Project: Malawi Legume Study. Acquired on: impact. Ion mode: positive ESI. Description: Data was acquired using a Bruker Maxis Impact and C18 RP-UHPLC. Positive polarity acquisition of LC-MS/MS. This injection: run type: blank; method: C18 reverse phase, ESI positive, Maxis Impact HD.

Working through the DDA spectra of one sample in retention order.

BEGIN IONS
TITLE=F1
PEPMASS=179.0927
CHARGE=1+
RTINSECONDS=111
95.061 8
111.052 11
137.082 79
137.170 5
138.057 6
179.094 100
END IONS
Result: Likely formula C8H10N4O ([M+H]+, ion C8H11N4O+). (p = 0.91).
Chance of each structure for C8H10N4O [M+H]+: 28% CC1CC(=O)Nc2nc(N)ncc21; 11% Cc1nc(N)nc2c1CCC(=O)N2; 5% CC1CC(=O)Nc2ncnc(N)c21; 56% not listed
Peak formulas, by exact mass: m/z 179.094 precursor; m/z 137.082 C6H9N4+ (loss of C2H2O); m/z 95.061 C5H7N2+ (loss of C3H4N2O)

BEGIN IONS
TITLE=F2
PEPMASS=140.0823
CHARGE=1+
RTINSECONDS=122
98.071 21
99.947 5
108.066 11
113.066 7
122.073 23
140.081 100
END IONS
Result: Likely formula C6H9N3O ([M+H]+, ion C6H10N3O+). (p = 0.98).
Chance of each structure for C6H9N3O [M+H]+: 36% 4-Amino-5-hydroxymethyl-2-methylpyrimidine, Cc1ncc(CO)c(=N)[nH]1; 64% not listed
Peak formulas, by exact mass: m/z 140.081 precursor; m/z 122.073 C6H8N3+ (loss of H2O); m/z 98.071 C4H8N3+ (loss of C2H2O)

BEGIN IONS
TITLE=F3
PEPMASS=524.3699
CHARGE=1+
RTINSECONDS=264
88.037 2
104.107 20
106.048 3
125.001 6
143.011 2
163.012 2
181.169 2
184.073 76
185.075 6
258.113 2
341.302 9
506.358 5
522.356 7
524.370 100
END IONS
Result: [M+H]+ of LPC 18:0, C26H54NO7P (rule-based lipid annotation).
Peak formulas, by exact mass: m/z 524.370 precursor; m/z 506.358 C26H53NO6P+ (loss of H2O); m/z 184.073 C5H15NO4P+; m/z 125.001 C2H6O4P+; m/z 104.107 C5H14NO+

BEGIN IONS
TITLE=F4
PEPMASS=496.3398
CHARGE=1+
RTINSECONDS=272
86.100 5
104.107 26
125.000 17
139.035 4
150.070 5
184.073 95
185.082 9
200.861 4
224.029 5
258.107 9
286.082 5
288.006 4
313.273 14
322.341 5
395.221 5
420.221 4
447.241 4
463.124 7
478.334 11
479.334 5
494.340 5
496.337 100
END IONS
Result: [M+H]+ of LPC 16:0, C24H50NO7P (rule-based lipid annotation).
Peak formulas, by exact mass: m/z 496.337 precursor; m/z 395.221 C18H36O7P+; m/z 313.273 C19H37O3+; m/z 185.082 C9H13O4+; m/z 184.073 C5H15NO4P+; m/z 125.000 C2H6O4P+; m/z 104.107 C5H14NO+

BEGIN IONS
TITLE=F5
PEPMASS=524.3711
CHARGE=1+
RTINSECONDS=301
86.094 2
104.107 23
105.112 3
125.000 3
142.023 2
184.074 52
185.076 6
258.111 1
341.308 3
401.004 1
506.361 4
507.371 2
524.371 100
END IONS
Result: Lipid: LPC 18:0 (C26H54NO7P, [M+H]+).
Peak formulas, by exact mass: m/z 524.371 precursor; m/z 506.361 C26H53NO6P+ (loss of H2O); m/z 184.074 C5H15NO4P+; m/z 125.000 C2H6O4P+; m/z 104.107 C5H14NO+

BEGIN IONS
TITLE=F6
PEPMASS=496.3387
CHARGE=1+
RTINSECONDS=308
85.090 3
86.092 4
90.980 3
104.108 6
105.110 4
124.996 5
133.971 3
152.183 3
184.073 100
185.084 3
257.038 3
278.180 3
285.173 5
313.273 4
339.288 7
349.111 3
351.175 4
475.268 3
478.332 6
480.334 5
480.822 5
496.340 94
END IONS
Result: Lipid: LPC 16:0 (C24H50NO7P, [M+H]+).
Peak formulas, by exact mass: m/z 496.340 precursor; m/z 478.332 C24H49NO6P+ (loss of H2O); m/z 339.288 C21H39O3+; m/z 184.073 C5H15NO4P+; m/z 104.108 C5H14NO+

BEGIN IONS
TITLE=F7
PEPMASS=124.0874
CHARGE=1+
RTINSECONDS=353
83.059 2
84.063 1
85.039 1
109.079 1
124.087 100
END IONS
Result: Composition C6H10N3+; not identified further. (p = 0.94).
Peak formulas, by exact mass: m/z 124.087 precursor; m/z 83.059 C4H7N2+ (loss of C2H3N)

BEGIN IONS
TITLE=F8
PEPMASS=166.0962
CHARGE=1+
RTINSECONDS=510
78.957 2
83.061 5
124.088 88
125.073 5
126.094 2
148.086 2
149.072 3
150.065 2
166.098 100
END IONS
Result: Likely formula C8H11N3O ([M+H]+, ion C8H12N3O+). Class: Organonitrogen compounds. (p = 0.97).
Chance of each structure for C8H11N3O [M+H]+: 5% N-(4,6-dimethylpyrimidin-2-yl)acetamide, CC(=O)Nc1nc(C)cc(C)n1; 5% N-(2,5-dimethylpyrimidin-4-yl)acetamide, CC(=O)Nc1nc(C)ncc1C (in silico); 90% not listed
Peak formulas, by exact mass: m/z 166.098 precursor; m/z 124.088 C6H10N3+ (loss of C2H2O); m/z 83.061 C4H7N2+ (loss of C4H5NO)

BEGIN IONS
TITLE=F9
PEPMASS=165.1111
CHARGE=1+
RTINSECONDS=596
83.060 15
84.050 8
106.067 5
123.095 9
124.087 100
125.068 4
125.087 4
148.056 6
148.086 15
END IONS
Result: Composition C8H13N4+; not identified further. (p = 0.92).
Peak formulas, by exact mass: m/z 148.086 C8H10N3+ (loss of NH3); m/z 124.087 C6H10N3+ (loss of C2H3N); m/z 83.060 C4H7N2+ (loss of C4H6N2)

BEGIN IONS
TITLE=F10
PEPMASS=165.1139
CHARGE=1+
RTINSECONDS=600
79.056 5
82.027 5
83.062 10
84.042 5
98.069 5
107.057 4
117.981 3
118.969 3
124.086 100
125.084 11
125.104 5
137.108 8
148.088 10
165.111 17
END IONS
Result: Composition C8H13N4+; not identified further. (p = 1.00).
Peak formulas, by exact mass: m/z 148.088 C8H10N3+ (loss of NH3); m/z 124.086 C6H10N3+ (loss of C2H3N); m/z 83.062 C4H7N2+ (loss of C4H6N2)

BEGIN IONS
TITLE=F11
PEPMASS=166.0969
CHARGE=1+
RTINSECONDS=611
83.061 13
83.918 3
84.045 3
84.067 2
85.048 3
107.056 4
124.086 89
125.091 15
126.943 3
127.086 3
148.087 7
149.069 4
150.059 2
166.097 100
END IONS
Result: Likely formula C8H11N3O ([M+H]+, ion C8H12N3O+). (p = 0.98).
Peak formulas, by exact mass: m/z 166.097 precursor; m/z 148.087 C8H10N3+ (loss of H2O); m/z 124.086 C6H10N3+ (loss of C2H2O); m/z 83.061 C4H7N2+ (loss of C4H5NO)
